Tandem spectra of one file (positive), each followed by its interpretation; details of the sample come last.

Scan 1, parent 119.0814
59.061 23 "C2H7N2+ (loss of C2H4O2)"
60.045 100 "C2H6NO+ (loss of C2H5NO)"
79.029 6
80.037 5
87.055 3
100.112 4
Result: Composition C4H11N2O2+; not identified further. Likely class: Carboxylic acids and derivatives. Confidence 1.00. Elutes at 10.7 min.

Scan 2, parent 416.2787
58.065 15
119.085 12 "C9H11+"
156.102 23 "C8H14NO2+"
161.132 11 "C12H17+"
168.102 29 "C9H14NO2+"
200.092 82 "C9H14NO4+"
214.107 19 "C10H16NO4+"
302.211 10 "C19H28NO2+ (loss of C6H10O2)"
326.210 11 "C21H28NO2+ (loss of C4H10O2)"
344.223 14
380.257 21 "C25H34NO2+ (loss of 2 H2O)"
398.268 100 "C25H36NO3+ (loss of H2O)"
399.270 16
416.280 18 "precursor"
Result: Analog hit: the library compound | CCC(C)c1c(O)c(C(=O)C2C3C(C)CC(C)CC3C=CC2C2(C)OC2C)c(O)n1C | [M+H]+ | delta -14.0157 | -CH2. Formula C25H37NO4, [M+H]+. Suggests one CH2 fewer (demethylated form or lower homolog). The scaffold is a hypothesis. Elutes at 10.7 min.

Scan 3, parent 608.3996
58.065 18 "C3H8N+"
100.112 18 "C6H14N+"
114.055 46 "C5H8NO2+"
157.097 34 "C7H13N2O2+"
175.108 12 "C7H15N2O3+"
194.117 100 "C11H16NO2+"
213.159 19 "C11H21N2O2+"
271.165 12 "C13H23N2O4+"
340.224 11
368.256 15
453.306 71 "C23H41N4O5+ (loss of C8H13NO2)"
481.301 82 "C24H41N4O6+ (loss of C7H13NO)"
482.305 12
608.402 70 "precursor"
Result: Likely formula C31H53N5O7 ([M+H]+, ion C31H54N5O7+). Confidence 1.00. Elutes at 10.7 min.
Structure candidates for C31H53N5O7 [M+H]+, most likely first: CCC(C)C1NC(=O)C2CCCN2C(=O)C(C(C)CC)OC(=O)CCNC(=O)C(C)N(C)C(=O)C(C(C)CC)N(C)C1=O, p=0.07 | CCC(C)C1N=C(O)C2CCCN2C(=O)C(CC(C)C)OC(=O)CCN=C(O)C(C)N(C)C(=O)C(C(C)CC)N(C)C1=O, p=0.06 | other, p=0.87

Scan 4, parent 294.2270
57.070 7 "C4H9+"
59.049 100 "C3H7O+"
87.044 21 "C4H7O2+"
100.076 4
101.060 5 "C5H9O2+ (loss of C9H23NO3)"
115.112 23 "C7H15O+ (loss of C7H17NO4)"
117.090 5 "C6H13O2+ (loss of C8H19NO3)"
132.993 3
171.138 4
173.154 20 "C10H21O2+ (loss of C4H11NO3)"
Result: Composition C14H32NO5+; not identified further. Confidence 1.00. Elutes at 10.7 min.

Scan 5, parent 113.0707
54.034 10 "C3H4N+ (loss of C2H5NO)"
69.034 5 "C4H5O+ (loss of CH4N2)"
70.065 4 "C4H8N+ (loss of HNCO)"
79.054 3
83.060 100 "C4H7N2+ (loss of CH2O)"
84.064 3
95.060 3
96.081 7
113.071 8 "precursor"
Result: Likely formula C5H8N2O ([M+H]+, ion C5H9N2O+). Confidence 0.92. Elutes at 10.7 min.
Structure candidates for C5H8N2O [M+H]+, most likely first: 2H-pyrimidin-1-ylmethanol, OCN1C=CC=NC1, p=0.28 | other, p=0.72

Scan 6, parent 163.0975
54.034 28 "C3H4N+ (loss of C5H7N3)"
81.045 39 "C4H5N2+ (loss of C4H6N2)"
82.052 67
95.060 5 "C5H7N2+ (loss of C3H4N2)"
98.071 3
121.063 8
122.071 91 "C6H8N3+ (loss of C2H3N)"
123.055 9
123.079 100 "C6H9N3+•"
135.104 8
136.087 18 "C7H10N3+ (loss of HCN)"
140.082 26
163.097 84 "precursor"
Result: Composition C8H11N4+; not identified further. Confidence 1.00. Elutes at 10.8 min.

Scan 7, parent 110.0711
56.050 1 "C3H6N+ (loss of C2H2N2)"
67.035 1
68.049 6 "C4H6N+ (loss of CH2N2)"
69.045 21 "C3H5N2+ (loss of C2H3N)"
70.065 20 "C4H8N+ (loss of CN2)"
81.045 1 "C4H5N2+ (loss of CH3N)"
82.065 1
83.060 6 "C4H7N2+ (loss of HCN)"
93.045 1 "C5H5N2+ (loss of NH3)"
94.065 4
106.972 1
110.071 100 "precursor"
Result: Composition C5H8N3+; not identified further. Confidence 1.00. Elutes at 10.8 min.

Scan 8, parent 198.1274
74.096 15
91.054 100 "C7H7+ (loss of C7H9N)"
106.065 6 "C7H8N+ (loss of C7H8)"
125.023 7
125.060 4
137.059 7
142.049 6
153.091 13
156.138 5
158.153 15
180.102 5
181.085 6
181.101 7 "C14H13+ (loss of NH3)"
198.128 17 "precursor"
Result: Composition C14H16N+; not identified further. Likely class: Benzene and substituted derivatives. Confidence 1.00. Elutes at 10.8 min.

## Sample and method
Acquired on: Q Exactive
Run type: blank
Method: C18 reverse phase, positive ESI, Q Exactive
Dataset: Chemical and Genetic Fungal Diversity
